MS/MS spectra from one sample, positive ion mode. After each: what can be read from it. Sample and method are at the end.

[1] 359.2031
Large: [177.088; 207.099 [C7H15N2O5+]; 283.151 [C11H19N6O3+ loss of C3H8O2]]
Small: [95.086; 114.103 [C5H12N3+]; 137.132; 178.091; 208.101; 253.141; 284.154]
Interpretation: Ion formula C14H27N6O5+; adduct and structure open. Class: Organonitrogen compounds. It comes off at 6.6 min.
Candidates for C14H28N6O6 [M+H-H2O]+, with the chance of each: COCN(CO)c1nc(N(COC)COC)nc(N(COC)COC)n1: 0.30; something else: 0.70

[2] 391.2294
Large: [177.088; 207.098; 283.151]
Small: [160.075; 178.090; 189.102; 208.101; 245.092; 253.140 [C9H21N2O6+]; 284.154; 329.193 [C13H25N6O4+ loss of C2H6O2]; 359.204 [C14H27N6O5+ loss of CH4O]; 360.207]
Interpretation: [M+H]+ of Hexa(methoxymethyl)melamine (C15H30N6O6); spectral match. COCN(COC)c1nc(N(COC)COC)nc(N(COC)COC)n1. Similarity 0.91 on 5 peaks. It comes off at 6.6 min.

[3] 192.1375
Large: [91.054 [C7H7+]; 119.049 [C8H7O+ loss of C4H11N]; 192.138 [C12H18NO+ (precursor)]]
Small: [65.039; 72.044 [C3H6NO+]; 92.058; 100.075 [C5H10NO+ loss of C7H8]; 109.064 [C7H9O+ loss of C5H9N]; 118.064 [C8H8N+ loss of C4H10O]; 120.052]
Interpretation: [M+H]+ of DEET (C12H17NO); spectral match. CCN(CC)C(=O)c1cccc(C)c1. Belongs to Benzenoids > Benzene and substituted derivatives. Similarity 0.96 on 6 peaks. It comes off at 7.0 min.

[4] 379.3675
Large: [84.080 [C5H10N+]; 379.368 [C24H47N2O+ (precursor)]]
Small: [70.065 [C4H8N+]; 72.080 [C4H10N+]; 81.069 [C6H9+]; 86.096 [C5H12N+]; 95.085 [C7H11+]; 98.097 [C6H12N+]; 100.111 [C6H14N+]; 114.102; 137.133; 138.128 [C9H16N+]; 169.169 [C10H21N2+]; 361.357 [C24H45N2+ loss of H2O]]
Interpretation: Ion formula C24H47N2O+; adduct and structure open. It comes off at 7.1 min.

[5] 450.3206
Large: [81.070 [C6H9+]; 95.085 [C7H11+]; 109.101 [C8H13+]; 137.132; 138.055 [C7H8NO2+]; 448.306; 450.322 [C26H44NO5+ (precursor)]]
Small: [96.088; 107.086 [C8H11+]; 108.044 [C6H6NO+]; 114.102; 121.101; 123.117; 126.055 [C6H8NO2+]; 133.101 [C10H13+]; 135.116 [C10H15+]; 138.136; 140.070 [C7H10NO2+]; 164.070 [C9H10NO2+]; 170.082 [C8H12NO3+]; 172.060 [C7H10NO4+]; 220.133 [C13H18NO2+]; 296.187 [C16H26NO4+]; 356.258 [C23H34NO2+ loss of C3H10O3]; 432.313 [C26H42NO4+ loss of H2O]; 433.313; 434.291 [C25H40NO5+ loss of CH4]; 447.321]
Interpretation: Ion formula C26H44NO5+; adduct and structure open. It comes off at 8.0 min.

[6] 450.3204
Large: [81.070 [C6H9+]; 95.085 [C7H11+]; 109.101 [C8H13+]; 137.132; 138.055 [C7H8NO2+]; 138.135; 140.070 [C7H10NO2+]; 170.081 [C8H12NO3+]; 220.132 [C13H18NO2+]; 356.258 [C23H34NO2+ loss of C3H10O3]; 415.297; 432.310 [C26H42NO4+ loss of H2O]; 447.322; 448.306; 450.321 [C26H44NO5+ (precursor)]]
Small: [105.070 [C8H9+]; 107.085 [C8H11+]; 119.085 [C9H11+]; 121.100; 135.116 [C10H15+]; 139.058; 357.261; 400.284 [C25H38NO3+ loss of CH6O2]; 414.299 [C26H40NO3+ loss of 2 H2O]; 416.297; 431.279; 432.279; 433.314]
Interpretation: Ion formula C26H44NO5+; adduct and structure open. It comes off at 8.6 min.

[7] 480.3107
Large: [95.085 [C7H11+]; 114.102; 137.132; 246.112 [C14H16NO3+]; 247.120; 478.260; 480.310 [C23H47NO7P+ (precursor)]]
Small: [70.065 [C4H8N+]; 72.080 [C4H10N+]; 81.070 [C6H9+]; 104.106 [C5H14NO+]; 107.085 [C8H11+]; 109.101 [C8H13+]; 119.085 [C9H11+]; 121.100; 159.123; 184.073 [C5H15NO4P+]; 188.107 [C12H14NO+]; 195.089; 244.097; 248.124; 260.092; 273.063; 275.115; 299.237 [C21H31O+]; 314.175 [C12H29NO6P+]; 325.274 [C20H37O3+]; 477.331]
Interpretation: Level 3: LPC 15:1 | C23H46NO7P | [M+H]+. It comes off at 9.3 min.

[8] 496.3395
Large: [184.073 [C5H15NO4P+]; 496.340 [C24H51NO7P+ (precursor)]]
Small: [72.080 [C4H10N+]; 81.070; 86.096 [C5H12N+]; 93.069; 95.085 [C7H11+]; 104.107 [C5H14NO+]; 109.101; 114.103; 121.101; 123.116; 125.000 [C2H6O4P+]; 137.132; 166.063; 170.057; 185.076; 205.061; 249.148; 263.165; 325.273 [C20H37O3+]; 326.277; 343.203; 476.329; 478.328; 479.327; 493.308; 494.324]
Interpretation: lysophosphatidylcholine; LPC 16:0; C24H50NO7P; [M+H]+. It comes off at 9.5 min.

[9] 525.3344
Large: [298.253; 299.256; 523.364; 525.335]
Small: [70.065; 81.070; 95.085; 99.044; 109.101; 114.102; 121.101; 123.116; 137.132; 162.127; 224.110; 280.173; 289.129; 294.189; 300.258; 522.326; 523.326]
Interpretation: No confident match or formula. It comes off at 9.7 min.

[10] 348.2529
Large: [81.070 [C6H9+]; 95.085 [C7H11+]; 96.044 [C5H6NO+]; 137.132; 142.049 [C6H8NO3+]; 212.128 [C11H18NO3+]; 224.128 [C12H18NO3+]; 348.253 [C21H34NO3+ (precursor)]]
Small: [76.039 [C2H6NO2+]; 79.054 [C6H7+]; 88.039 [C3H6NO2+]; 93.070 [C7H9+]; 105.070 [C8H9+]; 107.085 [C8H11+]; 109.101 [C8H13+]; 114.055 [C5H8NO2+]; 121.101; 123.117; 131.085 [C10H11+]; 143.053; 149.095 [C10H13O+]; 154.086 [C8H12NO2+]; 156.065 [C7H10NO3+]; 168.101 [C9H14NO2+]; 177.164 [C13H21+]; 182.118 [C10H16NO2+]; 225.131; 330.243 [C21H32NO2+ loss of H2O]]
Interpretation: Ion formula C21H34NO3+; adduct and structure open. It comes off at 9.8 min.

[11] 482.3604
Large: [86.096 [C5H12N+]; 104.107 [C5H14NO+]; 125.000 [C2H6O4P+]; 184.073 [C5H15NO4P+]; 482.360 [C24H53NO6P+ (precursor)]]
Small: [71.073; 81.070; 87.099; 95.086; 98.984 [H4O4P+]; 105.110; 109.101; 114.102; 137.132; 166.062 [C5H13NO3P+]; 185.076; 193.109; 245.139; 246.144; 313.274; 479.334; 480.341]
Interpretation: C24H52NO6P, seen as [M+H]+: LPC O-16:0. Compound class: ether lysophosphatidylcholine. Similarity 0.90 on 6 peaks. It comes off at 10.2 min.

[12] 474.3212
Large: [95.085 [C7H11+]; 119.085 [C9H11+]; 137.132; 189.127 [C13H17O+]; 286.180 [C18H24NO2+]; 438.299 [C28H40NO3+ loss of 2 H2O]; 441.310]
Small: [81.070 [C6H9+]; 91.054 [C7H7+]; 93.070 [C7H9+]; 96.081 [C6H10N+]; 105.070 [C8H9+]; 107.085 [C8H11+]; 109.101 [C8H13+]; 136.112 [C9H14N+]; 147.116 [C11H15+]; 149.132 [C11H17+]; 175.111 [C12H15O+]; 190.130; 227.142 [C16H19O+]; 245.140; 250.180 [C15H24NO2+]; 276.196 [C17H26NO2+]; 287.183; 299.236 [C21H31O+]; 439.303; 442.313; 456.312 [C28H42NO4+ loss of H2O]]
Interpretation: Ion formula C28H44NO5+; adduct and structure open. It comes off at 10.2 min.

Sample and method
Species: Dictyonella (sponge)
Study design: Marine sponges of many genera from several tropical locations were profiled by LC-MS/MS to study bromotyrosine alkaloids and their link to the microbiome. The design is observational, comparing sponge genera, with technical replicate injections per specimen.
Setting: Solomon Islands
Extract: dichloromethane-methanol (1:1)
Material: frozen sponge tissue
Method: C18 reversed phase, positive ESI, Bruker ImpactII Qq-TOF
Dataset: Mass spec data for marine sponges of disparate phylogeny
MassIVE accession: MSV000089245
